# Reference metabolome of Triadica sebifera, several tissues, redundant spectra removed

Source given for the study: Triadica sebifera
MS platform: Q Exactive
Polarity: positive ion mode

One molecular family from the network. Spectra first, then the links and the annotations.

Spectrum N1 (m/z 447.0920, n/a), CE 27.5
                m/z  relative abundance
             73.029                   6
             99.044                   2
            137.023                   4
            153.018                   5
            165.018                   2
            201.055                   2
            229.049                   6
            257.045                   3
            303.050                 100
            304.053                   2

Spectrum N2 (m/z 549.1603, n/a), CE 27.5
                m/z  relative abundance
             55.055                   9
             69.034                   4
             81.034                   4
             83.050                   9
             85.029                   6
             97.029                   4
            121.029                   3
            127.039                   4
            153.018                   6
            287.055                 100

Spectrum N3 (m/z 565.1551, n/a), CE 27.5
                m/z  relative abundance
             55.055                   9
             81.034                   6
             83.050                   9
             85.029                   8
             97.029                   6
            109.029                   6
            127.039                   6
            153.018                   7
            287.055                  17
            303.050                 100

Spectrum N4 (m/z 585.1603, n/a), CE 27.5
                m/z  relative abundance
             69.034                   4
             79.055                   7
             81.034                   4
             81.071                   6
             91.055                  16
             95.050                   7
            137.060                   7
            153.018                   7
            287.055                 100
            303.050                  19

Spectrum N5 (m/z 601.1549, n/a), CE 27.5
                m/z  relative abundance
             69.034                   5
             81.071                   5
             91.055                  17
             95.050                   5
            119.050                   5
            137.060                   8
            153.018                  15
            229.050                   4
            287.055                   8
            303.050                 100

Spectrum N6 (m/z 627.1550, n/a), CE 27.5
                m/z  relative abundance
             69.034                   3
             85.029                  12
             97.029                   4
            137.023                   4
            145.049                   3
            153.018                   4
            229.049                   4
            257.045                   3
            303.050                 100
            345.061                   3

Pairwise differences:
N6 - N1: 180.063 (+C6H12O6)
N6 - N3: 62.000 (+CH2O3)
N5 - N3: 36.000 (+C3)
N3 - N2: 15.995 (+O)
N5 - N4: 15.995 (+O)

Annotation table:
N6: [M+H]+ of Quercetin 3-O-sophoroside (C27H30O17); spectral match. C1(O)C(CO)OC(OC2C(Oc3c(-c4ccc(O)c(O)c4)oc4cc(O)cc(O)c4c3=O)OC(CO)C(O)C2O)C(O)C1O Could also be O=c1c(OC2OC(CO)C(OC3OC(CO)C(O)C(O)C3O)C(O)C2O)c(-c2ccc(O)c(O)c2)oc2cc(O)cc(O)c12.
N1: Fragments: 303.050 C15H11O7+, 229.049 C13H9O4+, 153.018 C7H5O4+, 73.029 C3H5O2+. The ion is C21H19O11+. Confidence 1.00.
N3: Fragment formulas: 303.050 C15H11O7+, 287.055 C15H11O6+, 83.050 C5H7O+. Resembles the [M+H]+ spectrum of Quercetin 3-xylosyl-(1->2)-alpha-L-arabinofuranoside (O=c1c(OC2OC(CO)C(O)C2OC2OCC(O)C(O)C2O)c(-c2ccc(O)c(O)c2)oc2cc(O)cc(O)c12, m/z 567.1344); the precursor differs by +CH2 -O. 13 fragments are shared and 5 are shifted. That gives C26H28O14 ([M+H]+). The formula is firmer than the structure.
N5: The ion is C29H29O14+.
N2: Assigned ions: 287.055 C15H11O6+, 83.050 C5H7O+. The ion is C26H29O13+. Confidence 1.00.
N4: Fragment formulas: 303.050 C15H11O7+, 287.055 C15H11O6+. The ion is C29H29O13+. Likely class: Flavonoids. Confidence 0.97.
